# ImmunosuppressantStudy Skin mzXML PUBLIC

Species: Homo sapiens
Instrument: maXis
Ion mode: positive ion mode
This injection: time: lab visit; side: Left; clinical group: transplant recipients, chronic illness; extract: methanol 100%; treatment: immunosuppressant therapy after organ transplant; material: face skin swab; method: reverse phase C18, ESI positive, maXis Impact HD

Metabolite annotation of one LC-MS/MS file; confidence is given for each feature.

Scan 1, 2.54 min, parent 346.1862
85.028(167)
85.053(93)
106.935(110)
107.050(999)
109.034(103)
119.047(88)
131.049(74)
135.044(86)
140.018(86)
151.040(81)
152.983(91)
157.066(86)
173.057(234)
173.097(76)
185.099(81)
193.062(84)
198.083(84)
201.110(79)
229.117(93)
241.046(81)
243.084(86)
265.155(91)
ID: Fragments: 135.044 C8H7O2+, 107.050 C7H7O+, 85.028 C4H5O2+. Likely formula C16H24O7 ([M+NH4]+, ion C16H28NO7+). Estimated probability 0.94.
Chance of each structure for C16H24O7 [M+NH4]+: Rhododendrin, CC(CCc1ccc(O)cc1)OC1OC(CO)C(O)C(O)C1O, p=34%; CC(O)CCc1ccc(OC2OC(CO)C(O)C(O)C2O)cc1, p=26%; CC(CCc1ccc(O)cc1)OC1C(O)OC(CO)C(O)C1O, p=5%; something else, p=35%

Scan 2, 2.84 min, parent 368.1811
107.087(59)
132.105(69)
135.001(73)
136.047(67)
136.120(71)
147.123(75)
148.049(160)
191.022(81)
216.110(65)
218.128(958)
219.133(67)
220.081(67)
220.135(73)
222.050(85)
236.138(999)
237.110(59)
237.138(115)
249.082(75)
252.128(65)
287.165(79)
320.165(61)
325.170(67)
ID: Likely formula C17H25N3O6 ([M+H]+, ion C17H26N3O6+). Class: Pyrimidine nucleosides. Estimated probability 0.92.
Chance of each structure for C17H25N3O6 [M+H]+: CCCCCC(O)c1cnc2ccn(C3OC(CO)C(O)C3O)c(=O)n12 (in silico), p=15%; something else, p=85%

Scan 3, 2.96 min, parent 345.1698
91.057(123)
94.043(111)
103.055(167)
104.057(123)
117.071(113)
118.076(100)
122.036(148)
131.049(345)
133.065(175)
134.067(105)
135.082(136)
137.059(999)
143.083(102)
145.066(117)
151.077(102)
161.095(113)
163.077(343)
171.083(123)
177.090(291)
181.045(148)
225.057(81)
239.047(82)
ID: Peaks explained: 137.059 C8H9O2+, 131.049 C9H7O+. The ion is C20H25O5+. Estimated probability 1.00.
Chance of each structure: 3,4-Divanillyltetrahydrofuran, COc1cc(CC2COCC2Cc2ccc(O)c(OC)c2)ccc1O as [M+H]+, p=9%; Secoisolariciresinol, COc1cc(CC(CO)C(CO)Cc2ccc(O)c(OC)c2)ccc1O as [M+H-H2O]+, p=6%; something else, p=85%

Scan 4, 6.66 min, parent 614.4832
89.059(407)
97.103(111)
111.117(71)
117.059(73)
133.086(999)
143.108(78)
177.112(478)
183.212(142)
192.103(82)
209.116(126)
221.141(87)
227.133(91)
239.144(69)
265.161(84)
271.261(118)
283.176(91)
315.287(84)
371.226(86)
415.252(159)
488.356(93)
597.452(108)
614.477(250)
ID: Assigned ions: 415.252 C18H39O10+, 209.116 C12H17O3+, 183.212 C13H27+, 177.112 C8H17O4+, 133.086 C6H13O3+, 89.059 C4H9O2+. Likely formula C31H64O10 ([M+NH4]+, ion C31H68NO10+). Class: Organooxygen compounds. Estimated probability 0.95.
Chance of each structure for C31H64O10 [M+NH4]+: CCCCCCCCCCCCCOCCOCCOCCOCCOCCOCCOCCOCCOCCO, p=30%; CC(C)CCCCCCCCCCOCCOCCOCCOCCOCCOCCOCCOCCOCCO, p=13%; CCCCCCC(C)CCCCCOCCOCCOCCOCCOCCOCCOCCOCCOCCO (in silico), p=3%; something else, p=54%

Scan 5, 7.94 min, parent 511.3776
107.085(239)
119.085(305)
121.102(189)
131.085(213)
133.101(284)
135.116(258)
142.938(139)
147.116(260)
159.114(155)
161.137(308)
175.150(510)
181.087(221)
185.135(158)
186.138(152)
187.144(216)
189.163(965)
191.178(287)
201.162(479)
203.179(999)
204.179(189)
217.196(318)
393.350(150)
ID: Fragments: 203.179 C15H23+, 189.163 C14H21+. The ion is C33H51O4+. Class: Prenol lipids. Estimated probability 1.00.

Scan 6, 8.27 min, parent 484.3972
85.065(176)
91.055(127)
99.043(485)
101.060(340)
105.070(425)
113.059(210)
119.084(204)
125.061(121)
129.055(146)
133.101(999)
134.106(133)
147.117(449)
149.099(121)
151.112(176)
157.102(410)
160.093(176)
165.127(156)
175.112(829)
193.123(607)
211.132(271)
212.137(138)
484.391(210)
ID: Fragment formulas: 175.112 C12H15O+, 133.101 C10H13+. Likely formula C28H50O5 ([M+NH4]+, ion C28H54NO5+). Estimated probability 0.92.
